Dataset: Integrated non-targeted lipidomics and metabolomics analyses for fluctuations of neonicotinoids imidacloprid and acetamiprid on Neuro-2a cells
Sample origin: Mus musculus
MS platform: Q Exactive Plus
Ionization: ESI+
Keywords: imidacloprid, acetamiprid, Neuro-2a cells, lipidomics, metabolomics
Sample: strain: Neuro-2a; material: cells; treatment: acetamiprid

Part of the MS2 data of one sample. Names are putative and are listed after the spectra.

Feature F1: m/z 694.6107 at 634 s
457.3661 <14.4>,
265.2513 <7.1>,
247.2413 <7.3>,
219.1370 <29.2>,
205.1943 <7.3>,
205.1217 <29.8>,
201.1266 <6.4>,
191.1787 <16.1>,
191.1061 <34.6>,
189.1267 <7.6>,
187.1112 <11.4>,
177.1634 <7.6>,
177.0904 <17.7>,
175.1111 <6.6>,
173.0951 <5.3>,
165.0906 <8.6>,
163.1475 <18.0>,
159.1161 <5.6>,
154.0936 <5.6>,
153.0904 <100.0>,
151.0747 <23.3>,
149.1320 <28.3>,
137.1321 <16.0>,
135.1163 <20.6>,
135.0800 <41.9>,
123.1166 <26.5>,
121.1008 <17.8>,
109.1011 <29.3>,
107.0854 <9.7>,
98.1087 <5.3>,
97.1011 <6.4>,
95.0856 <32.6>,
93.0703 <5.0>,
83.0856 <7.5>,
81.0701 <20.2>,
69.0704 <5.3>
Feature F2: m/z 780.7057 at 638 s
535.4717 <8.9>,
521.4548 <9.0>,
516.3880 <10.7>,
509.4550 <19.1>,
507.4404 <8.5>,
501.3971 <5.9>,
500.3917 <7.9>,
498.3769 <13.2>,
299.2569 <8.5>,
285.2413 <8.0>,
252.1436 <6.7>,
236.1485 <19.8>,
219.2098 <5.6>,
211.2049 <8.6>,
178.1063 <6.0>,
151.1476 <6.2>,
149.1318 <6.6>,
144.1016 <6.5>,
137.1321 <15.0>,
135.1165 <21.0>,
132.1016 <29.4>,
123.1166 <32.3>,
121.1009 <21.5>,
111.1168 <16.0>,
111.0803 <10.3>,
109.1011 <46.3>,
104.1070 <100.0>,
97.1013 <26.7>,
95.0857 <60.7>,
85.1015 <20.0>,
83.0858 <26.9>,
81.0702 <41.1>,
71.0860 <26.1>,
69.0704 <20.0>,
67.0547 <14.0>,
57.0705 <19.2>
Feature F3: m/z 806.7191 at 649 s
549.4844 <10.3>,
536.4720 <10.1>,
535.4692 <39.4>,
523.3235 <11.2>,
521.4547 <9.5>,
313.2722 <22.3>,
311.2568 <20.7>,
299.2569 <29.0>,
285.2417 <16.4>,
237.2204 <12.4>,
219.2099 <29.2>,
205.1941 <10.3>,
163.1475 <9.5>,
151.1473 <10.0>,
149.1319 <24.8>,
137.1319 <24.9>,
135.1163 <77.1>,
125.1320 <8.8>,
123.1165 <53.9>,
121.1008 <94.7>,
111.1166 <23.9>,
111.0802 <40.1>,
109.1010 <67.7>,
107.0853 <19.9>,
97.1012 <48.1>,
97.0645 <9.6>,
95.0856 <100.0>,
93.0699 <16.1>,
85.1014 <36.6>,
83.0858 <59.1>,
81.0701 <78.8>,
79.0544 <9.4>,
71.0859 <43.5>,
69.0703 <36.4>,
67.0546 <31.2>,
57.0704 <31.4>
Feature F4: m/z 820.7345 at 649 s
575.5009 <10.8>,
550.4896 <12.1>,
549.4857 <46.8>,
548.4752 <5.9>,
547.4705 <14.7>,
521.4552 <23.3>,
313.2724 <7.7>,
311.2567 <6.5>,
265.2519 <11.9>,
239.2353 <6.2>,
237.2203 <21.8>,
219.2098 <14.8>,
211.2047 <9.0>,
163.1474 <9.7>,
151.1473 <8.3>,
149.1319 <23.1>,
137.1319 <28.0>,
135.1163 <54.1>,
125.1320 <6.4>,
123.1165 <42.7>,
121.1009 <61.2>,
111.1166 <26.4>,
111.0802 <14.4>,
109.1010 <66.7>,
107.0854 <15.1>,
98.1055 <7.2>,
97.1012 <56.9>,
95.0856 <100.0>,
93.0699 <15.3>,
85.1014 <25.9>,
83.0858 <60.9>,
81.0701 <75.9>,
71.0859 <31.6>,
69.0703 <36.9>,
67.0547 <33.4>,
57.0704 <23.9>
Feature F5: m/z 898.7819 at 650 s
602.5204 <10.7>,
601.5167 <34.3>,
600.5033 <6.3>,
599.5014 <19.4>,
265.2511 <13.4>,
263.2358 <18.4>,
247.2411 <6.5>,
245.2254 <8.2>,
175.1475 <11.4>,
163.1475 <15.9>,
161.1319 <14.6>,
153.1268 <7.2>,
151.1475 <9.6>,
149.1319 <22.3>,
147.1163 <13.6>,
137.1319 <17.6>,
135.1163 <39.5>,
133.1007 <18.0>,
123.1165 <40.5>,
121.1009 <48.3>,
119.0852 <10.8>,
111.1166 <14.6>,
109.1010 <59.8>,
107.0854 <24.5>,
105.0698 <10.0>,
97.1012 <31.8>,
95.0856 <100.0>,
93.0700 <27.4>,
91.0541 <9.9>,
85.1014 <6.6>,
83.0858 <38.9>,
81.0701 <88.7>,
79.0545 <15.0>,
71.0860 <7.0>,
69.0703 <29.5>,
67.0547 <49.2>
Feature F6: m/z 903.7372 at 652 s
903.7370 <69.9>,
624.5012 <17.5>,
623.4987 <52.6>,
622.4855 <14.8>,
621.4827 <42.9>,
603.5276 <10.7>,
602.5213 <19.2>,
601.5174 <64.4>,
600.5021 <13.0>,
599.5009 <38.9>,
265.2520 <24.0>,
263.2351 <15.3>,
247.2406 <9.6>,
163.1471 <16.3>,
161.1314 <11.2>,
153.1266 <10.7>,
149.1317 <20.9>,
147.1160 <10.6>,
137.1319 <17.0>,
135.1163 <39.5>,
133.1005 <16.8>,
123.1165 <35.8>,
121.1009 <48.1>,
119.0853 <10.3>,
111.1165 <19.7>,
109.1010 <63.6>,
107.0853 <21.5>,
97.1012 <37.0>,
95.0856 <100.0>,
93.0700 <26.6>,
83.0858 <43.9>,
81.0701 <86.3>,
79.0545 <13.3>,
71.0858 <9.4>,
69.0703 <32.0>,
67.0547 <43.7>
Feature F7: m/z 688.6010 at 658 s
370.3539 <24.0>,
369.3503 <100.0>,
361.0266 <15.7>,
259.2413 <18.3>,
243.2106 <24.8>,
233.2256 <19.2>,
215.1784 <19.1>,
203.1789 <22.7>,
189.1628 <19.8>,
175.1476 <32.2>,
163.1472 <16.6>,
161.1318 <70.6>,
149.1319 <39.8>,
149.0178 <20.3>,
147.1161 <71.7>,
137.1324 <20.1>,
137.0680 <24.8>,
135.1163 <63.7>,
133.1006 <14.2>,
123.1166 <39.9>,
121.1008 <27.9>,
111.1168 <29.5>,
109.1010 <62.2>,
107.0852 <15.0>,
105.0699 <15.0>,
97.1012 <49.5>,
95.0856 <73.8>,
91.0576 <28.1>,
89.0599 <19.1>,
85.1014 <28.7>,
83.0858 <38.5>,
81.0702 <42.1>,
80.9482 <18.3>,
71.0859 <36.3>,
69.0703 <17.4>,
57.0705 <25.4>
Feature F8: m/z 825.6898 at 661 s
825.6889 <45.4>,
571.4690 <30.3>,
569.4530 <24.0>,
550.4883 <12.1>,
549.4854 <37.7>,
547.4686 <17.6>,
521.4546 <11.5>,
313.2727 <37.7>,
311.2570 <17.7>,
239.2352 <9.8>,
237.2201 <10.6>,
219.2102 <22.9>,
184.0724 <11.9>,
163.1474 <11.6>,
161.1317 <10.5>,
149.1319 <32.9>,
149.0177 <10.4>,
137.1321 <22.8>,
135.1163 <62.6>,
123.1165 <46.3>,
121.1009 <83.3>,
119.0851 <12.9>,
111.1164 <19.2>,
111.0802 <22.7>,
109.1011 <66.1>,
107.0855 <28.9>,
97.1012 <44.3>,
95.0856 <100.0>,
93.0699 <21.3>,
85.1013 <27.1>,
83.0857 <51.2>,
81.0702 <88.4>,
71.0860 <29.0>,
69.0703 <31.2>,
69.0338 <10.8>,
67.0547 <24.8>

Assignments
F1 (694.6107): Ion C46H80NO3+, likely [M+NH4]+ of C46H76O3; structure open. Class: Prenol lipids.
Assigned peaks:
457.3661: C30H49O3+
265.2513: C18H33O+
247.2413: C18H31+
219.1370: C14H19O2+
205.1943: C15H25+
205.1217: C13H17O2+
201.1266: C14H17O+
191.1787: C14H23+
191.1061: C12H15O2+
189.1267: C13H17O+
187.1112: C13H15O+
177.1634: C13H21+
177.0904: C11H13O2+
175.1111: C12H15O+
173.0951: C12H13O+
165.0906: C10H13O2+
163.1475: C12H19+
159.1161: C12H15+
153.0904: C9H13O2+
151.0747: C9H11O2+
149.1320: C11H17+
137.1321: C10H17+
135.1163: C10H15+
135.0800: C9H11O+
109.1011: C8H13+
107.0854: C8H11+
97.1011: C7H13+
95.0856: C7H11+
93.0703: C7H9+
83.0856: C6H11+
81.0701: C6H9+
69.0704: C5H9+
Chance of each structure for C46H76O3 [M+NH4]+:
0.11 CCCCCCCCCCCCCCCCCC(=O)Oc1cc2c(c(C)c1C)OC(C)(CCC=C(C)CCC=C(C)CCC=C(C)C)CC2 (in silico)
0.89 other
F2 (780.7057): Ion formula C48H94NO6+; adduct and structure open.
Assigned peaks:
535.4717: C34H63O4+
521.4548: C33H61O4+
509.4550: C32H61O4+
507.4404: C32H59O4+
498.3769: C28H52NO6+
299.2569: C18H35O3+
285.2413: C17H33O3+
252.1436: C10H22NO6+
236.1485: C10H22NO5+
219.2098: C16H27+
211.2049: C14H27O+
178.1063: C7H16NO4+
151.1476: C11H19+
149.1318: C11H17+
137.1321: C10H17+
135.1165: C10H15+
111.1168: C8H15+
111.0803: C7H11O+
109.1011: C8H13+
97.1013: C7H13+
95.0857: C7H11+
85.1015: C6H13+
83.0858: C6H11+
81.0702: C6H9+
71.0860: C5H11+
69.0704: C5H9+
67.0547: C5H7+
57.0705: C4H9+
F3 (806.7191): Level 3: TG 47:2 | C50H92O6 | [M+NH4]+. Only the total of carbons and double bonds is known.
Assigned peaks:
521.4547: C33H61O4+
313.2722: C19H37O3+
311.2568: C19H35O3+
299.2569: C18H35O3+
285.2417: C17H33O3+
237.2204: C16H29O+
219.2099: C16H27+
205.1941: C15H25+
163.1475: C12H19+
151.1473: C11H19+
149.1319: C11H17+
137.1319: C10H17+
135.1163: C10H15+
125.1320: C9H17+
111.1166: C8H15+
111.0802: C7H11O+
109.1010: C8H13+
107.0853: C8H11+
97.1012: C7H13+
97.0645: C6H9O+
95.0856: C7H11+
93.0699: C7H9+
85.1014: C6H13+
83.0858: C6H11+
81.0701: C6H9+
79.0544: C6H7+
71.0859: C5H11+
69.0703: C5H9+
67.0546: C5H7+
57.0704: C4H9+
F4 (820.7345): [M+NH4]+ of TG 48:2, C51H94O6 (rule-based lipid annotation).
Assigned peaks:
575.5009: C37H67O4+
549.4857: C35H65O4+
547.4705: C35H63O4+
521.4552: C33H61O4+
313.2724: C19H37O3+
311.2567: C19H35O3+
265.2519: C18H33O+
237.2203: C16H29O+
219.2098: C16H27+
211.2047: C14H27O+
163.1474: C12H19+
151.1473: C11H19+
149.1319: C11H17+
137.1319: C10H17+
135.1163: C10H15+
125.1320: C9H17+
111.1166: C8H15+
111.0802: C7H11O+
109.1010: C8H13+
107.0854: C8H11+
97.1012: C7H13+
95.0856: C7H11+
93.0699: C7H9+
85.1014: C6H13+
83.0858: C6H11+
81.0701: C6H9+
71.0859: C5H11+
69.0703: C5H9+
67.0547: C5H7+
57.0704: C4H9+
F5 (898.7819): Level 3: TG 54:5 | C57H100O6 | [M+NH4]+.
Assigned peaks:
601.5167: C39H69O4+
599.5014: C39H67O4+
263.2358: C18H31O+
247.2411: C18H31+
245.2254: C18H29+
175.1475: C13H19+
163.1475: C12H19+
161.1319: C12H17+
153.1268: C10H17O+
151.1475: C11H19+
149.1319: C11H17+
147.1163: C11H15+
137.1319: C10H17+
135.1163: C10H15+
133.1007: C10H13+
119.0852: C9H11+
111.1166: C8H15+
109.1010: C8H13+
107.0854: C8H11+
105.0698: C8H9+
97.1012: C7H13+
95.0856: C7H11+
93.0700: C7H9+
91.0541: C7H7+
85.1014: C6H13+
83.0858: C6H11+
81.0701: C6H9+
79.0545: C6H7+
71.0860: C5H11+
69.0703: C5H9+
67.0547: C5H7+
F6 (903.7372): Ion C57H100NaO6+, likely [M+Na]+ of C57H100O6; structure open. Class: Glycerolipids.
Assigned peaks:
903.7370: precursor
623.4987: C39H68NaO4+
621.4827: C39H66NaO4+
265.2520: C18H33O+
263.2351: C16H32NaO+
163.1471: C12H19+
161.1314: C12H17+
153.1266: C10H17O+
149.1317: C11H17+
147.1160: C11H15+
137.1319: C10H17+
135.1163: C10H15+
133.1005: C10H13+
119.0853: C9H11+
111.1165: C8H15+
109.1010: C8H13+
107.0853: C8H11+
97.1012: C7H13+
95.0856: C7H11+
93.0700: C7H9+
83.0858: C6H11+
81.0701: C6H9+
79.0545: C6H7+
71.0858: C5H11+
69.0703: C5H9+
67.0547: C5H7+
F7 (688.6010): Lipid: CE 20:5 (C47H74O2, [M+NH4]+).
Assigned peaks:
369.3503: C27H45+
259.2413: C19H31+
243.2106: C18H27+
233.2256: C17H29+
215.1784: C16H23+
203.1789: C15H23+
189.1628: C14H21+
175.1476: C13H19+
163.1472: C12H19+
161.1318: C12H17+
149.1319: C11H17+
147.1161: C11H15+
137.1324: C10H17+
135.1163: C10H15+
133.1006: C10H13+
111.1168: C8H15+
109.1010: C8H13+
107.0852: C8H11+
105.0699: C8H9+
97.1012: C7H13+
95.0856: C7H11+
85.1014: C6H13+
83.0858: C6H11+
81.0702: C6H9+
71.0859: C5H11+
69.0703: C5H9+
57.0705: C4H9+
F8 (825.6898): Ion C51H94NaO6+, likely [M+Na]+ of C51H94O6; structure open.
Assigned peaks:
825.6889: precursor
571.4690: C35H64NaO4+
569.4530: C35H62NaO4+
547.4686: C33H64NaO4+
313.2727: C19H37O3+
311.2570: C19H35O3+
237.2201: C16H29O+
219.2102: C16H27+
184.0724: C9H12O4+•
163.1474: C12H19+
161.1317: C12H17+
149.1319: C11H17+
137.1321: C10H17+
135.1163: C10H15+
119.0851: C9H11+
111.1164: C8H15+
111.0802: C7H11O+
109.1011: C8H13+
107.0855: C8H11+
97.1012: C7H13+
95.0856: C7H11+
93.0699: C7H9+
85.1013: C6H13+
83.0857: C6H11+
81.0702: C6H9+
71.0860: C5H11+
69.0703: C5H9+
69.0338: C4H5O+
67.0547: C5H7+
